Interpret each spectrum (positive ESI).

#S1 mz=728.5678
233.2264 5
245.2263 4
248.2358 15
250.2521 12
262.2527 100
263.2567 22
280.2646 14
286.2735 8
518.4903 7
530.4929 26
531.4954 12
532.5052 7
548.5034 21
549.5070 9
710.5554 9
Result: Ion C41H78NO9+, likely [M+H]+ of C41H77NO9; structure open. Likely class: Sphingolipids. (p = 0.99). Elutes at 10.2 min.
Assigned peaks: 710.5554 C41H76NO8+ loss of H2O; 548.5034 C35H66NO3+; 530.4929 C35H64NO2+; 518.4903 C34H64NO2+; 286.2735 C17H36NO2+; 262.2527 C18H32N+; 250.2521 C17H32N+; 245.2263 C18H29+; 233.2264 C17H29+

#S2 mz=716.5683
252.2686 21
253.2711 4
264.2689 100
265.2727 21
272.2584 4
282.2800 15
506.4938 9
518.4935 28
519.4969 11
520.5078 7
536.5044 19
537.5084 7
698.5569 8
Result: Ion C40H78NO9+, likely [M+H]+ of C40H77NO9; structure open. Likely class: Sphingolipids. (p = 1.00). Elutes at 10.3 min.
Assigned peaks: 698.5569 C40H76NO8+ loss of H2O; 536.5044 C34H66NO3+; 520.5078 C34H66NO2+; 518.4935 C34H64NO2+; 506.4938 C33H64NO2+; 272.2584 C16H34NO2+; 264.2689 C18H34N+; 252.2686 C17H34N+

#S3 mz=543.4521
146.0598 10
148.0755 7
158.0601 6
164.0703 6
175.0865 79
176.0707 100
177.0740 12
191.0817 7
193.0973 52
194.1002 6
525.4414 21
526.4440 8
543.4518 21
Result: Ion C34H59N2O3+, likely [M+H]+ of C34H58N2O3; structure open. Likely class: Indoles and derivatives. (p = 0.95). Elutes at 10.5 min.
Candidates for C34H58N2O3 [M+H]+, with the chance of each: n-lignoceroyl-4,5-dihydroxytryptamine, CCCCCCCCCCCCCCCCCCCCCCCC(=O)NCCc1c[nH]c2ccc(O)c(O)c12: 0.27; CCCCCCCCCCCCCCCCCCCCCCCC(=O)NCCc1c[nH]c2cc(O)c(O)cc12 (in silico): 0.06; CCCCCCCCCCCCCCCCCCCCCCCC(=O)NCCc1c[nH]c2c(O)cc(O)cc12 (in silico): 0.04; N-[2-(4,5-dihydroxy-1H-indol-2-yl)ethyl]tetracosanamide, CCCCCCCCCCCCCCCCCCCCCCCC(=O)NCCc1cc2c(O)c(O)ccc2[nH]1: 0.04; none of these: 0.59
Assigned peaks: 543.4518 C34H59N2O3+ (precursor); 525.4414 C34H57N2O2+ loss of H2O; 193.0973 C10H13N2O2+; 191.0817 C10H11N2O2+; 176.0707 C10H10NO2+; 175.0865 C10H11N2O+; 164.0703 C9H10NO2+; 158.0601 C10H8NO+; 148.0755 C9H10NO+; 146.0598 C9H8NO+

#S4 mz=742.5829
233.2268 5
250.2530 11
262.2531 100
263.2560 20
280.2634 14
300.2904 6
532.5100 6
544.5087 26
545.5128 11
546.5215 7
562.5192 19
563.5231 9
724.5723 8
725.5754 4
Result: Ion C42H80NO9+, likely [M+H]+ of C42H79NO9; structure open. Likely class: Sphingolipids. (p = 1.00). Elutes at 10.5 min.
Assigned peaks: 724.5723 C42H78NO8+ loss of H2O; 562.5192 C36H68NO3+; 546.5215 C36H68NO2+; 544.5087 C36H66NO2+; 532.5100 C35H66NO2+; 300.2904 C18H38NO2+; 280.2634 C18H34NO+; 262.2531 C18H32N+; 250.2530 C17H32N+; 233.2268 C17H29+

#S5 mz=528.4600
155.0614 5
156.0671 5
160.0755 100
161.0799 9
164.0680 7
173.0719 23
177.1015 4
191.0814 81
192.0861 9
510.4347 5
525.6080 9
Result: Not annotated. Elutes at 10.5 min.

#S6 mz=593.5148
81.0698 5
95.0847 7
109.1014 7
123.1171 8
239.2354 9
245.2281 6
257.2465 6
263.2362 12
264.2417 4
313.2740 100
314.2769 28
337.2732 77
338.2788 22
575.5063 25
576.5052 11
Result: Ion C37H69O5+, likely [M+H]+ of C37H68O5; structure open. Likely class: Glycerolipids. (p = 1.00). Elutes at 10.6 min.
Assigned peaks: 337.2732 C21H37O3+; 313.2740 C19H37O3+; 263.2362 C18H31O+; 257.2465 C16H33O2+; 123.1171 C9H15+; 109.1014 C8H13+; 95.0847 C7H11+; 81.0698 C6H9+

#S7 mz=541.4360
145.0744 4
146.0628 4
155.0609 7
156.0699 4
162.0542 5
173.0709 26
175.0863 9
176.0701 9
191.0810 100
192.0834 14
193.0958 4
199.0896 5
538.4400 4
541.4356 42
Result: Not annotated. Elutes at 10.7 min.

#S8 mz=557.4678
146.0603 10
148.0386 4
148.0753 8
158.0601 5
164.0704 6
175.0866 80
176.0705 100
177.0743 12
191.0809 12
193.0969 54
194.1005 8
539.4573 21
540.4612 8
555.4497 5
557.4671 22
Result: Ion C35H61N2O3+, likely [M+H]+ of C35H60N2O3; structure open. Likely class: Indoles and derivatives. (p = 0.99). Elutes at 10.8 min.
Candidates for C35H60N2O3 [M+H]+, with the chance of each: n-pentacosanoyl-4,5-dihydroxytryptamine, CCCCCCCCCCCCCCCCCCCCCCCCC(=O)NCCc1c[nH]c2ccc(O)c(O)c12: 0.21; CCCCCCCCCCCCCCCCCCCCCCCCC(=O)NCCc1c[nH]c2cc(O)c(O)cc12 (in silico): 0.04; N-[2-(4,5-dihydroxy-1H-indol-2-yl)ethyl]pentacosanamide, CCCCCCCCCCCCCCCCCCCCCCCCC(=O)NCCc1cc2c(O)c(O)ccc2[nH]1: 0.03; none of these: 0.72
Assigned peaks: 557.4671 C35H61N2O3+ (precursor); 539.4573 C35H59N2O2+ loss of H2O; 193.0969 C10H13N2O2+; 191.0809 C10H11N2O2+; 176.0705 C10H10NO2+; 175.0866 C10H11N2O+; 164.0704 C9H10NO2+; 158.0601 C10H8NO+; 148.0753 C9H10NO+; 148.0386 C8H6NO2+; 146.0603 C9H8NO+

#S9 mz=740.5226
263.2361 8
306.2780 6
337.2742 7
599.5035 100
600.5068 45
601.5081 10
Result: PE 36:4, C41H74NO8P, [M+H]+; phosphatidylethanolamine by its class-specific fragments. Only the total of carbons and double bonds is known. Elutes at 10.8 min.
Assigned peaks: 599.5035 C39H67O4+; 337.2742 C21H37O3+; 306.2780 C20H36NO+; 263.2361 C18H31O+

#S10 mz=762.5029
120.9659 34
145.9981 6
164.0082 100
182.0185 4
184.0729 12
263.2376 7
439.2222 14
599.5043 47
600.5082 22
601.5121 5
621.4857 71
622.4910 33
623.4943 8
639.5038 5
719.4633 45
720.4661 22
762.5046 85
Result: Ion formula C41H74NNaO8P+; adduct and structure open. Likely class: Glycerophospholipids. (p = 0.95). Elutes at 10.9 min.
Assigned peaks: 762.5046 C41H74NNaO8P+ (precursor); 719.4633 C39H69NaO8P+ loss of C2H5N; 599.5043 C39H67O4+; 182.0185 C2H10NNaO5P+; 164.0082 C2H8NNaO4P+; 145.9981 C2H6NNaO3P+

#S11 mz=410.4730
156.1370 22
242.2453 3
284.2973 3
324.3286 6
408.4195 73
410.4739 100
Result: No annotation. Elutes at 11.0 min.

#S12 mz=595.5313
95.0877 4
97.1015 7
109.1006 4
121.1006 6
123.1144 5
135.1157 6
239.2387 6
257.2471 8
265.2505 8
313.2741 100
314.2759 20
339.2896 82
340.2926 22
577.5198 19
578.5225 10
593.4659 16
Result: Tentative composition C37H71O5+. Elutes at 11.1 min.
Assigned peaks: 577.5198 C37H69O4+ loss of H2O; 339.2896 C21H39O3+; 313.2741 C19H37O3+; 257.2471 C16H33O2+; 135.1157 C10H15+; 121.1006 C9H13+; 109.1006 C8H13+; 97.1015 C7H13+

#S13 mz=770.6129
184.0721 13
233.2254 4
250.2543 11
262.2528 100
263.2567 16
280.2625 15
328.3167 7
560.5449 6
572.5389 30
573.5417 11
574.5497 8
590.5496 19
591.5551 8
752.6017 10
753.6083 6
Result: [M+H]+ of HexCer 38:2;O3, C44H83NO9. (p = 0.99). Elutes at 11.1 min.
Assigned peaks: 752.6017 C44H82NO8+ loss of H2O; 590.5496 C38H72NO3+; 572.5389 C38H70NO2+; 280.2625 C18H34NO+; 262.2528 C18H32N+; 233.2254 C17H29+; 184.0721 C9H12O4+•

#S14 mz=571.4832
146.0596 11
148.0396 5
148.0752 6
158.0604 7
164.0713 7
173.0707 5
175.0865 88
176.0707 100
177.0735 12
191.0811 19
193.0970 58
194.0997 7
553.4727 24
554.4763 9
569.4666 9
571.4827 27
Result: Ion C36H63N2O3+, likely [M+H]+ of C36H62N2O3; structure open. Likely class: Indoles and derivatives. (p = 0.82). Elutes at 11.1 min.
Candidates for C36H62N2O3 [M+H]+, with the chance of each: CCCCCCCCCCCCCCCCCCCCCCCCCC(=O)NCCc1c[nH]c2ccc(O)c(O)c12 (in silico): 0.11; CCCCCCCCCCCCCCCCCCCCCCCCCC(=O)NCCc1c[nH]c2cc(O)c(O)cc12 (in silico): 0.08; CCCCCCCCCCCCCCCCCCCCCCCCCC(=O)NCCc1c[nH]c2c(O)cc(O)cc12 (in silico): 0.03; none of these: 0.78
Assigned peaks: 571.4827 C36H63N2O3+ (precursor); 553.4727 C36H61N2O2+ loss of H2O; 193.0970 C10H13N2O2+; 191.0811 C10H11N2O2+; 176.0707 C10H10NO2+; 175.0865 C10H11N2O+; 173.0707 C10H9N2O+; 164.0713 C9H10NO2+; 158.0604 C10H8NO+; 148.0752 C9H10NO+; 148.0396 C8H6NO2+; 146.0596 C9H8NO+

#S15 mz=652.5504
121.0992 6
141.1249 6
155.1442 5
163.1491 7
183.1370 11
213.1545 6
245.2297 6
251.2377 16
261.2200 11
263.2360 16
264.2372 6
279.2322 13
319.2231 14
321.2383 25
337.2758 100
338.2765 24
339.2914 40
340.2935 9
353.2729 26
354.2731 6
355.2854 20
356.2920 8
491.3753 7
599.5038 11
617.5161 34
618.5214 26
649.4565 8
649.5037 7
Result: Ion formula C39H74NO6+; adduct and structure open. Likely class: Glycerolipids. (p = 0.94). Elutes at 11.1 min.
Assigned peaks: 618.5214 C39H70O5+•; 599.5038 C39H67O4+ loss of 2 H2O + NH3; 355.2854 C24H37NO+•; 339.2914 C24H37N+•; 337.2758 C24H35N+•; 279.2322 C18H31O2+; 263.2360 C18H31O+; 261.2200 C18H29O+; 183.1370 C11H19O2+

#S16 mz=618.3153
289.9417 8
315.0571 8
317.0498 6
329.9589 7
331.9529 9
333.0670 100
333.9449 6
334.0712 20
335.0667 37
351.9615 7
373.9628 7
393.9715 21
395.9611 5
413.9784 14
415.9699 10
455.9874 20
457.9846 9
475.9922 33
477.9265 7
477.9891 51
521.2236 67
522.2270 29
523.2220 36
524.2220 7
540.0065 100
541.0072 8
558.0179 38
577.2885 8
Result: No confident match or formula. Elutes at 11.3 min.

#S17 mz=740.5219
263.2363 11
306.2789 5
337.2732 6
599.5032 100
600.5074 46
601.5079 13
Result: Fragments are those of a phosphatidylethanolamine. Mass fits PE 36:4, C41H74NO8P, as [M+H]+. Only the total of carbons and double bonds is known. Elutes at 11.4 min.
Assigned peaks: 599.5032 C39H67O4+; 337.2732 C21H37O3+; 306.2789 C20H36NO+; 263.2363 C18H31O+

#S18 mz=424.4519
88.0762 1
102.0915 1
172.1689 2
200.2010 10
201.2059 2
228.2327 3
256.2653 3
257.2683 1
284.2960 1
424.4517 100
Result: Ion C28H58NO+, likely [M+H]+ of C28H57NO; structure open. Likely class: Fatty Acyls. (p = 0.98). Elutes at 11.4 min.
Candidates for C28H57NO [M+H]+, with the chance of each: N-hexadecyldodecanamide, CCCCCCCCCCCCCCCCNC(=O)CCCCCCCCCCC: 0.46; N-dodecylhexadecanamide, CCCCCCCCCCCCCCCC(=O)NCCCCCCCCCCCC: 0.14; N-octadecyldecanamide, CCCCCCCCCCCCCCCCCCNC(=O)CCCCCCCCC: 0.07; N-octylicosanamide, CCCCCCCCCCCCCCCCCCCC(=O)NCCCCCCCC: 0.04; N-tetradecyltetradecanamide, CCCCCCCCCCCCCCNC(=O)CCCCCCCCCCCCC: 0.03; none of these: 0.26
Assigned peaks: 424.4517 C28H58NO+ (precursor); 228.2327 C14H30NO+; 200.2010 C12H26NO+; 172.1689 C10H22NO+; 102.0915 C5H12NO+; 88.0762 C4H10NO+

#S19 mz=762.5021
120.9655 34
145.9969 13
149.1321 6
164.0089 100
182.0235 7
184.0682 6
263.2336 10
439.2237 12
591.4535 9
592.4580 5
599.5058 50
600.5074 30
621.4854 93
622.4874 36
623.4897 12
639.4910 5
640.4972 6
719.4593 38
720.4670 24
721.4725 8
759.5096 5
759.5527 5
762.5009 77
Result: Ion formula C41H74NNaO8P+; adduct and structure open. Likely class: Glycerophospholipids. (p = 0.95). Elutes at 11.4 min.
Assigned peaks: 762.5009 C41H74NNaO8P+ (precursor); 720.4670 C39H70NaO8P+•; 719.4593 C39H69NaO8P+ loss of C2H5N; 591.4535 C36H64O4P+; 439.2237 C23H36O6P+; 263.2336 C16H32NaO+; 164.0089 C2H8NNaO4P+; 149.1321 C11H17+; 145.9969 C2H6NNaO3P+

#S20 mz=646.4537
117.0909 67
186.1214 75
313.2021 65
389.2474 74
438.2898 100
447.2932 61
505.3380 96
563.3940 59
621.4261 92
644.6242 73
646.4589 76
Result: No confident match or formula. Elutes at 11.5 min.

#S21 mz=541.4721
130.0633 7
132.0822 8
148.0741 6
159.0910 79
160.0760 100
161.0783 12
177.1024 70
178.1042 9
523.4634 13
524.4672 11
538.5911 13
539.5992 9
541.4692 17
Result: C35H60N2O2, [M+H]+, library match (level 2). SMILES CCCCCCCCCCCCCCCCCCCCCCCCC(=O)NCCc1c[nH]c2ccc(O)cc12 The spectrum does not place double bonds or branches. Elutes at 11.5 min.
Assigned peaks: 541.4692 C35H61N2O2+ (precursor); 524.4672 C35H60N2O+•; 523.4634 C35H59N2O+ loss of H2O; 177.1024 C10H13N2O+; 160.0760 C10H10NO+; 159.0910 C10H11N2+

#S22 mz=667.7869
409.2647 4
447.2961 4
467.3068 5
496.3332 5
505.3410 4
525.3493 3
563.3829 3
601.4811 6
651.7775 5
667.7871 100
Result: Not annotated. Elutes at 11.7 min.

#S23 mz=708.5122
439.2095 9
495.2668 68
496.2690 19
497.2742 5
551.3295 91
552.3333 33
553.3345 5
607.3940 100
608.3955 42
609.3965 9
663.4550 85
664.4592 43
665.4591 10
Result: No confident match or formula. Elutes at 11.8 min.

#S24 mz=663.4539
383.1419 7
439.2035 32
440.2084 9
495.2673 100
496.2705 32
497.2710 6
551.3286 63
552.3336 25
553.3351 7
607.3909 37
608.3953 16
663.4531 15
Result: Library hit: Tris(2,4-di-tert-butylphenyl)phosphate; C42H63O4P; [M+H]+; CC(C)(C)c1ccc(OP(=O)(Oc2ccc(C(C)(C)C)cc2C(C)(C)C)Oc2ccc(C(C)(C)C)cc2C(C)(C)C)c(C(C)(C)C)c1. (Organic acids and derivatives / Organic phosphoric acids and derivatives) Co-elutes with S23, which gives this ion as a fragment: possibly formed in the source. Elutes at 11.8 min.
Assigned peaks: 663.4531 C42H64O4P+ (precursor); 607.3909 C38H56O4P+ loss of C4H8; 551.3286 C34H48O4P+; 439.2035 C26H32O4P+

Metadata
Source given for the study: food metagenome
Acquired on: maXis
Preparation in this study: Standard ethanol extraction of food; C18 reversed-phase UHPLC, Bruker maXis Impact, positive polarity LC-MS/MS.
Sample: method: C18 RP-UHPLC, maXis Impact, positive LC-MS/MS; extract: ethanol; material: Cashew_nuts_NFS
Data set: GFOP - Food - Plate13 complex
Keywords: Global FoodOmics, GFOP, food, complex foods, metabolome, microbiome
